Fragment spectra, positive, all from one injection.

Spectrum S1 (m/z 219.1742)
57.070 35 C4H9+
69.070 22 C5H9+
81.070 19 C6H9+
83.049 16 C5H7O+
85.065 21 C5H9O+
93.070 14 C7H9+
109.101 14 C8H13+
119.085 71 C9H11+
121.101 100 C9H13+ loss of C6H10O
219.174 15 C15H23O+ precursor
Result: Composition C15H23O+; not identified further. Confidence 1.00. It comes off at 280 s.

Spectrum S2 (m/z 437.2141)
162.999 8 C6H4NaO4+
181.011 14 C6H6NaO5+
189.164 8 C14H21+
199.021 72 C6H8NaO6+
207.174 8 C14H23O+
217.032 21 C6H10NaO7+
243.172 17 C15H24NaO+
261.182 100 C15H26NaO2+
419.204 33 C21H32NaO7+ loss of H2O
437.214 99 C21H34NaO8+ precursor
Result: Ion C21H34NaO8+, likely [M+Na]+ of C21H34O8; structure open. Confidence 0.98. It comes off at 280 s.

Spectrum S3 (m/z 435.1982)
69.070 26 C5H9+
81.070 29 C6H9+
95.085 25 C7H11+
189.163 39 C14H21+
207.174 35 C14H23O+
217.032 38 C6H10NaO7+
223.169 23 C14H23O2+
258.154 43
259.166 100 C15H24NaO2+
435.195 35 C21H32NaO8+ precursor
Result: Ion C21H32NaO8+, likely [M+Na]+ of C21H32O8; structure open. Confidence 0.98. It comes off at 275 s.

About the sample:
Organism: Homo sapiens
MS platform: Q Exactive
Sample metadata: clinical group: type 1 diabetes, overweight; method: C18 RP-UHPLC, positive mode, Q Exactive; material: urine
Title: IIN - Seed Urine Data
Keywords: Urine, Diabetes, Human
